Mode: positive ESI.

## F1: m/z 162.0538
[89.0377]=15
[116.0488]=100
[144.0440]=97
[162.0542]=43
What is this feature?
C9H8NO2+; most likely C9H7NO2 as [M+H]+. No structure assigned. Confidence 0.99. tR 0.5 min.
Chance of each structure for C9H7NO2 [M+H]+: 2,8-Quinolinediol, O=c1ccc2cccc(O)c2[nH]1, p=0.34; 1,5-isoquinolinediol, O=c1[nH]ccc2c(O)cccc12, p=0.07; 3-hydroxy-1H-quinolin-2-one, O=c1[nH]c2ccccc2cc1O, p=0.04; other, p=0.55
Fragment ions: 89.0377: C7H5+ (C2H3NO2 lost); 116.0488: C8H6N+ (CH2O2 lost); 144.0440: C9H6NO+ (H2O lost); 162.0542: precursor

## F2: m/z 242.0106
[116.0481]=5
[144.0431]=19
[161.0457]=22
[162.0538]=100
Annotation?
C9H8NO5S+; most likely C9H7NO5S as [M+H]+. No structure assigned. Confidence 0.98. tR 0.5 min.
Chance of each structure for C9H7NO5S [M+H]+: (2-oxo-1H-quinolin-8-yl) hydrogen sulfate, O=c1ccc2cccc(OS(=O)(=O)O)c2[nH]1, p=0.24; (8-hydroxyquinolin-5-yl) hydrogen sulfate, O=S(=O)(O)Oc1ccc(O)c2ncccc12, p=0.10; 2,8-Quinolinediol 2-sulfate, O=S(=O)(O)Oc1ccc2cccc(O)c2n1, p=0.03; other, p=0.63
Fragment ions: 116.0481: C8H6N+; 144.0431: C9H6NO+ (H2O4S lost); 162.0538: C9H8NO2+ (SO3 lost)

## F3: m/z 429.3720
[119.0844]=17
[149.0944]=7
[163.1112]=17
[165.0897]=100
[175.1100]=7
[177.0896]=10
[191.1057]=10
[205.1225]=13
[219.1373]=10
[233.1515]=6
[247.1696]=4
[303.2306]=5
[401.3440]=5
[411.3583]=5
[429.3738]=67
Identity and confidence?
The ion is C29H49O2+. Class: Prenol lipids. Confidence 0.99. tR 0.5 min.
Fragment ions: 119.0844: C9H11+; 149.0944: C10H13O+; 163.1112: C11H15O+; 165.0897: C10H13O2+; 175.1100: C12H15O+; 177.0896: C11H13O2+; 191.1057: C12H15O2+; 205.1225: C13H17O2+; 219.1373: C14H19O2+; 233.1515: C15H21O2+; 247.1696: C16H23O2+; 303.2306: C20H31O2+; 401.3440: C27H45O2+ (C2H4 lost); 411.3583: C29H47O+ (H2O lost); 429.3738: precursor

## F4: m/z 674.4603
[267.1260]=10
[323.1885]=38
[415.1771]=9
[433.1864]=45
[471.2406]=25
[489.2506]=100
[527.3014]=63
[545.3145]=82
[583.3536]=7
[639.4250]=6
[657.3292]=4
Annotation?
The ion is C39H64NO8+. Class: Benzene and substituted derivatives. Confidence 0.94. tR 0.5 min.
Fragment ions: 433.1864: C23H29O8+; 489.2506: C27H37O8+; 545.3145: C31H45O8+; 639.4250: C39H59O7+ (H2O + NH3 lost)

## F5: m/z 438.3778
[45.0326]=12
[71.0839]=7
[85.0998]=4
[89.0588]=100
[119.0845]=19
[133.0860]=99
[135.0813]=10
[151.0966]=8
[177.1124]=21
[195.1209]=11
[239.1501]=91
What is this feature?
C23H52NO6+; most likely C23H48O6 as [M+NH4]+. No structure assigned. Class: Organooxygen compounds. Confidence 0.95. tR 0.6 min.
Chance of each structure for C23H48O6 [M+NH4]+: 2-[2-[2-[2-(2-tridecoxyethoxy)ethoxy]ethoxy]ethoxy]ethanol, CCCCCCCCCCCCCOCCOCCOCCOCCOCCO, p=0.30; other, p=0.70
Fragment ions: 45.0326: C2H5O+; 71.0839: C5H11+; 85.0998: C6H13+; 119.0845: C9H11+; 135.0813: C9H11O+; 151.0966: C6H15O4+; 195.1209: C8H19O5+

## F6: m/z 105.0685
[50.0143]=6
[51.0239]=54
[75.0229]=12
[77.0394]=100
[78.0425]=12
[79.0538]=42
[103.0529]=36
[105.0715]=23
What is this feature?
The ion is C8H9+. Confidence 1.00. tR 0.6 min.
Fragment ions: 51.0239: C4H3+ (C4H6 lost); 77.0394: C6H5+ (C2H4 lost); 79.0538: C6H7+ (C2H2 lost)

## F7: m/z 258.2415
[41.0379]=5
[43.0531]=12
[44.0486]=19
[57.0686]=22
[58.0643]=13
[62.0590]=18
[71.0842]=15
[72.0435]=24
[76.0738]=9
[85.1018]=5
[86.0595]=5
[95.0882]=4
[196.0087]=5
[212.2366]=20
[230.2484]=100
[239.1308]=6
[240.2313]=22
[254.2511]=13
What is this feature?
C15H32NO2+; most likely C15H31NO2 as [M+H]+. No structure assigned. Confidence 0.89. tR 0.6 min.
Chance of each structure for C15H31NO2 [M+H]+: CCCCCCCCCCCCN(C=O)CCO (in silico), p=0.20; other, p=0.80
Fragment ions: 41.0379: C3H5+; 43.0531: C3H7+; 44.0486: C2H6N+; 57.0686: C4H9+; 58.0643: C3H8N+; 62.0590: C2H8NO+; 71.0842: C5H11+; 72.0435: C3H6NO+; 76.0738: C3H10NO+; 85.1018: C6H13+; 86.0595: C4H8NO+; 212.2366: C14H30N+ (CH2O2 lost); 230.2484: C14H32NO+ (CO lost); 240.2313: C15H30NO+ (H2O lost)

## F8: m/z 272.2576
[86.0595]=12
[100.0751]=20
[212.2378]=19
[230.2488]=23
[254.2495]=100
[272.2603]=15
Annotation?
The ion is C16H34NO2+. Confidence 1.00. tR 0.6 min.
Fragment ions: 86.0595: C4H8NO+; 100.0751: C5H10NO+; 212.2378: C14H30N+ (C2H4O2 lost); 230.2488: C14H32NO+ (C2H2O lost); 254.2495: C16H32NO+ (H2O lost); 272.2603: precursor

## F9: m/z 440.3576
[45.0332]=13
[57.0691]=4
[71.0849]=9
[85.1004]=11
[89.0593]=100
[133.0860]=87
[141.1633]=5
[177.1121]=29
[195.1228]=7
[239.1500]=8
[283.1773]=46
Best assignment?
C22H50NO7+; most likely C22H46O7 as [M+NH4]+. No structure assigned. Class: Organooxygen compounds. Confidence 0.96. tR 0.6 min.
Chance of each structure for C22H46O7 [M+NH4]+: CCCCCCCCC(C)OCCOCCOCCOCCOCCOCCO (in silico), p=0.10; CCCCCC(CCCC)OCCOCCOCCOCCOCCOCCO, p=0.08; CCCCCCC(CCC)OCCOCCOCCOCCOCCOCCO, p=0.06; CCCCCCCCCCOCCOCCOCCOCCOCCOCCO, p=0.04; CCCCCCCC(CC)OCCOCCOCCOCCOCCOCCO (in silico), p=0.04; other, p=0.68
Fragment ions: 45.0332: C2H5O+; 57.0691: C4H9+; 71.0849: C5H11+; 85.1004: C6H13+; 89.0593: C4H9O2+; 133.0860: C6H13O3+; 141.1633: C10H21+; 177.1121: C8H17O4+; 195.1228: C8H19O5+; 283.1773: C12H27O7+

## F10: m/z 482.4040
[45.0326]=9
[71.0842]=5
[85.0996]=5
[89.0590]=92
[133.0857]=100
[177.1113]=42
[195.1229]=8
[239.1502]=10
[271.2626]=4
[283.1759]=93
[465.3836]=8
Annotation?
C25H56NO7+; most likely C25H52O7 as [M+NH4]+. No structure assigned. Class: Organooxygen compounds. Confidence 0.97. tR 0.6 min.
Chance of each structure for C25H52O7 [M+NH4]+: CCCCCCCCCCCCCOCCOCCOCCOCCOCCOCCO, p=0.50; other, p=0.50
Fragment ions: 45.0326: C2H5O+; 71.0842: C5H11+; 85.0996: C6H13+; 195.1229: C8H19O5+; 283.1759: C12H27O7+

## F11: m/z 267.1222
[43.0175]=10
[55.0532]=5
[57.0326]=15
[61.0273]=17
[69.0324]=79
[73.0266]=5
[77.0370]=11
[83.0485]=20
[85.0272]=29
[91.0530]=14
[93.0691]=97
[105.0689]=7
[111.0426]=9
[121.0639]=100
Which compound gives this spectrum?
The ion is C14H19O5+. Confidence 1.00. tR 0.6 min.
Chance of each structure for C14H20O6 [M+H-H2O]+: Cc1ccc(C2OC(CO)C(O)C(C(O)CO)O2)cc1, p=0.06; Cc1ccc(C2OCC(O)C(C(O)C(O)CO)O2)cc1, p=0.06; other, p=0.88
Fragment ions: 43.0175: C2H3O+; 55.0532: C4H7+; 57.0326: C3H5O+; 61.0273: C2H5O2+; 69.0324: C4H5O+; 73.0266: C3H5O2+; 77.0370: C6H5+; 83.0485: C5H7O+; 85.0272: C4H5O2+; 91.0530: C7H7+; 93.0691: C7H9+; 105.0689: C8H9+; 111.0426: C6H7O2+; 121.0639: C8H9O+

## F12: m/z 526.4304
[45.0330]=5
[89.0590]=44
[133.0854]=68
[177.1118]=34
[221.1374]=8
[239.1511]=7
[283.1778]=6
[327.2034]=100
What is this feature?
C27H60NO8+; most likely C27H56O8 as [M+NH4]+. No structure assigned. Class: Organooxygen compounds. Confidence 0.98. tR 0.6 min.
Chance of each structure for C27H56O8 [M+NH4]+: CCCCCCCCCCCCCOCCOCCOCCOCCOCCOCCOCCO, p=0.19; CCCCCCCCCCCC(C)OCCOCCOCCOCCOCCOCCOCCO (in silico), p=0.10; other, p=0.71
Fragment ions: 45.0330: C2H5O+; 327.2034: C14H31O8+

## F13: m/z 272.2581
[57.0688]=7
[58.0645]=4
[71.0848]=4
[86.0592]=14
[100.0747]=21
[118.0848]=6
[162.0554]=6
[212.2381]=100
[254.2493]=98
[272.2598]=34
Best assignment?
The ion is C16H34NO2+. Confidence 1.00. tR 0.7 min.
Fragment ions: 57.0688: C4H9+; 58.0645: C3H8N+; 71.0848: C5H11+; 86.0592: C4H8NO+; 100.0747: C5H10NO+; 118.0848: C5H12NO2+; 212.2381: C14H30N+ (C2H4O2 lost); 254.2493: C16H32NO+ (H2O lost); 272.2598: precursor

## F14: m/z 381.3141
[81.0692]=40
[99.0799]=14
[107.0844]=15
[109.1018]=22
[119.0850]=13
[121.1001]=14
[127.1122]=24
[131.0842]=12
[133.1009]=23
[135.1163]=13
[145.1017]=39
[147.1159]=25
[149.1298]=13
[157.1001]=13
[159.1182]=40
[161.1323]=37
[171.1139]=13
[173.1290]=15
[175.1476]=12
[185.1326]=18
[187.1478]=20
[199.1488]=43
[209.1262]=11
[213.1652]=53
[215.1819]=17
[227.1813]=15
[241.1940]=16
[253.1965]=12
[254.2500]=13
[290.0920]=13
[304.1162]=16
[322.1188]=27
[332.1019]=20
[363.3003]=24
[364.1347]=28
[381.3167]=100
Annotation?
The ion is C27H41O+. Another ion of the same compound would help confirm this. Confidence 0.95. tR 0.7 min.
Fragment ions: 81.0692: C6H9+; 99.0799: C6H11O+; 107.0844: C8H11+; 109.1018: C8H13+; 119.0850: C9H11+; 121.1001: C9H13+; 127.1122: C8H15O+; 131.0842: C10H11+; 133.1009: C10H13+; 135.1163: C10H15+; 145.1017: C11H13+; 147.1159: C11H15+; 157.1001: C12H13+; 161.1323: C12H17+; 175.1476: C13H19+; 185.1326: C14H17+; 187.1478: C14H19+; 199.1488: C15H19+; 213.1652: C16H21+; 241.1940: C18H25+; 253.1965: C19H25+; 363.3003: C27H39+ (H2O lost); 381.3167: precursor

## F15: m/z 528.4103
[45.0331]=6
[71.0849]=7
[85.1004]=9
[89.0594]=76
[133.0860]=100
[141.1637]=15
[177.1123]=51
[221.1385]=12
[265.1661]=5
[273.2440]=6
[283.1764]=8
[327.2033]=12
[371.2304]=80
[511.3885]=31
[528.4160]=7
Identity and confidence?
C26H58NO9+; most likely C26H54O9 as [M+NH4]+. No structure assigned. Class: Organooxygen compounds. Confidence 0.95. tR 0.7 min.
Chance of each structure for C26H54O9 [M+NH4]+: CCCCCCCCCCOCCOCCOCCOCCOCCOCCOCCOCCO, p=0.12; CCCCCCC(CCC)OCCOCCOCCOCCOCCOCCOCCOCCO, p=0.07; CCCCCCCCC(C)OCCOCCOCCOCCOCCOCCOCCOCCO (in silico), p=0.04; other, p=0.77
Fragment ions: 45.0331: C2H5O+; 71.0849: C5H11+; 85.1004: C6H13+; 89.0594: C4H9O2+; 133.0860: C6H13O3+; 141.1637: C10H21+; 177.1123: C8H17O4+; 221.1385: C10H21O5+; 327.2033: C14H31O8+

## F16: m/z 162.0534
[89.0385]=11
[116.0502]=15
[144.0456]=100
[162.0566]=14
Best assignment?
C9H8NO2+; most likely C9H7NO2 as [M+H]+. No structure assigned. Confidence 1.00. tR 0.7 min.
Chance of each structure for C9H7NO2 [M+H]+: 2,4-Quinolinediol, Oc1cc(O)c2ccccc2n1, p=0.22; 2,8-Quinolinediol, O=c1ccc2cccc(O)c2[nH]1, p=0.06; quinoline-2,6-diol, Oc1ccc2nc(O)ccc2c1, p=0.04; 7-hydroxy-1H-quinolin-2-one, O=c1ccc2ccc(O)cc2[nH]1, p=0.04; other, p=0.64
Fragment ions: 89.0385: C7H5+ (C2H3NO2 lost); 116.0502: C8H6N+ (CH2O2 lost); 144.0456: C9H6NO+ (H2O lost)

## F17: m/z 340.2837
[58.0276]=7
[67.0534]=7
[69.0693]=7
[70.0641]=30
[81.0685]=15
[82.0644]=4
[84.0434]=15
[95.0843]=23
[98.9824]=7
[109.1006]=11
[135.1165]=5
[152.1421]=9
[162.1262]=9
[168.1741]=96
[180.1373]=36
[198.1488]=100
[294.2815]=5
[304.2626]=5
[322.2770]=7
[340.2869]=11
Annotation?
The ion is C20H38NO3+. Confidence 0.99. tR 0.7 min.
Fragment ions: 58.0276: C2H4NO+; 67.0534: C5H7+; 69.0693: C5H9+; 70.0641: C4H8N+; 81.0685: C6H9+; 82.0644: C5H8N+; 84.0434: C4H6NO+; 95.0843: C7H11+; 109.1006: C8H13+; 135.1165: C10H15+; 152.1421: C10H18N+; 162.1262: C11H16N+; 168.1741: C11H22N+; 180.1373: C11H18NO+; 198.1488: C11H20NO2+; 304.2626: C20H34NO+ (2 H2O lost); 340.2869: precursor

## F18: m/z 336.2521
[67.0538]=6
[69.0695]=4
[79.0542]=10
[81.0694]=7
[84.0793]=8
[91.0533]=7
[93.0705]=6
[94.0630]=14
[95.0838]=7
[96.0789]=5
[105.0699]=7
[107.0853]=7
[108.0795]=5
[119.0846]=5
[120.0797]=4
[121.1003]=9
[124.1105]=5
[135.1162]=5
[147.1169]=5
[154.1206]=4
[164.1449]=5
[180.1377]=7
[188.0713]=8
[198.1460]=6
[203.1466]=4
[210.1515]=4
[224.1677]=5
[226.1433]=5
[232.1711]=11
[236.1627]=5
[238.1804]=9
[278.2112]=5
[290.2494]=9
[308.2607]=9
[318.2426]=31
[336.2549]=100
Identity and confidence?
The ion is C20H34NO3+. Confidence 0.97. tR 0.7 min.
Fragment ions: 67.0538: C5H7+; 69.0695: C5H9+; 79.0542: C6H7+; 81.0694: C6H9+; 84.0793: C5H10N+; 91.0533: C7H7+; 93.0705: C7H9+; 94.0630: C6H8N+; 95.0838: C7H11+; 96.0789: C6H10N+; 105.0699: C8H9+; 107.0853: C8H11+; 108.0795: C7H10N+; 119.0846: C9H11+; 120.0797: C8H10N+; 121.1003: C9H13+; 124.1105: C8H14N+; 135.1162: C10H15+; 147.1169: C11H15+; 154.1206: C9H16NO+; 180.1377: C11H18NO+; 198.1460: C11H20NO2+; 226.1433: C12H20NO3+; 232.1711: C15H22NO+; 236.1627: C14H22NO2+; 238.1804: C14H24NO2+ (C6H10O lost); 278.2112: C17H28NO2+ (C3H6O lost); 290.2494: C19H32NO+ (CH2O2 lost); 308.2607: C19H34NO2+ (CO lost); 318.2426: C20H32NO2+ (H2O lost); 336.2549: precursor

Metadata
Study design: Metabolites in vinegar were profiled by UPLC-QTOF-MS.
Preparation in this study: UPLC-QTOF-MS of vinegar, positive mode.
Run type: pooled QC
Method: positive mode UPLC-QTOF
Dataset: Analysis of metabolites in vinegar using UPLC-Qtof-MS
